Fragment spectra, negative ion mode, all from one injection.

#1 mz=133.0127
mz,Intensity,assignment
115.002,100,C4H3O4- (H2O lost)
71.012,90,C3H3O2- (CH2O3 lost)
120.860,22,
Interpretation: Ion formula C4H5O5-; adduct and structure open. (p = 1.00). Observed at 13.7 min. CE 30.

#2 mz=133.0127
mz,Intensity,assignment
115.002,100,C4H3O4- (H2O lost)
71.012,44,C3H3O2- (CH2O3 lost)
133.013,32,C4H5O5- precursor
50.975,20,
Interpretation: Ion formula C4H5O5-; adduct and structure open. (p = 1.00). Observed at 13.5 min. CE 30.

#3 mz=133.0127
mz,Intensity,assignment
115.002,100,C4H3O4- (H2O lost)
71.012,92,C3H3O2- (CH2O3 lost)
123.927,26,
72.992,26,C2HO3- (C2H4O2 lost)
95.945,23,
70.061,21,
Interpretation: Ion formula C4H5O5-; adduct and structure open. (p = 0.92). Observed at 13.6 min. CE 30.

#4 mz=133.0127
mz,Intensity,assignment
115.002,100,C4H3O4- (H2O lost)
71.012,29,C3H3O2- (CH2O3 lost)
72.992,17,C2HO3- (C2H4O2 lost)
103.997,16,
Interpretation: Ion formula C4H5O5-; adduct and structure open. (p = 1.00). Observed at 13.7 min. CE 30.

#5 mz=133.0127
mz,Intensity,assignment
115.002,100,C4H3O4- (H2O lost)
71.012,55,C3H3O2- (CH2O3 lost)
109.908,28,
Interpretation: Ion formula C4H5O5-; adduct and structure open. (p = 1.00). Observed at 13.6 min. CE 30.

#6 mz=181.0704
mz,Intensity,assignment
181.070,100,C6H13O6- precursor
59.012,52,C2H3O2- (C4H10O4 lost)
101.023,51,C4H5O3- (C2H8O3 lost)
71.012,49,C3H3O2- (C3H10O4 lost)
92.918,37,
89.023,29,C3H5O3- (C3H8O3 lost)
136.908,24,
73.028,23,C3H5O2- (C3H8O4 lost)
112.984,12,
119.033,8,C4H7O4- (C2H6O2 lost)
85.028,6,C4H5O2- (C2H8O4 lost)
69.078,6,
111.885,5,
84.074,5,
113.023,5,C5H5O3- (CH8O3 lost)
Interpretation: Tentative: Mannitol (C6H14O6, [M-H]-), OCC(O)C(O)C(O)C(O)CO, or a close isomer. Class: Organooxygen compounds. Observed at 13.9 min. CE 30.

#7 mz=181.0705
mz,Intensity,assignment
181.070,100,C6H13O6- precursor
101.023,49,C4H5O3- (C2H8O3 lost)
59.012,49,C2H3O2- (C4H10O4 lost)
71.012,42,C3H3O2- (C3H10O4 lost)
92.919,33,
89.023,29,C3H5O3- (C3H8O3 lost)
136.908,24,
73.028,19,C3H5O2- (C3H8O4 lost)
112.984,8,
124.895,4,
Interpretation: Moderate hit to Mannitol, OCC(O)C(O)C(O)C(O)CO; C6H14O6 as [M-H]-. The formula is firmer than the structure. (Organooxygen compounds). Observed at 13.8 min. CE 30.

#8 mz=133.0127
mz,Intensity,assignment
115.002,100,C4H3O4- (H2O lost)
71.012,50,C3H3O2- (CH2O3 lost)
93.988,26,
93.080,19,
Interpretation: Ion formula C4H5O5-; adduct and structure open. (p = 0.99). Observed at 13.9 min. CE 30.

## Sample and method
Organism: Homo sapiens
Instrument: Thermo Q Exactive Plus Orbitrap
Preparation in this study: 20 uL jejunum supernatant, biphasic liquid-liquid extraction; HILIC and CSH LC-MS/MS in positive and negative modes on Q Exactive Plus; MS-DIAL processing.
Material: jejunum lumen supernatant
Time: time point 6
Method: HILIC, negative mode
This injection: factor: Time point 6
Title: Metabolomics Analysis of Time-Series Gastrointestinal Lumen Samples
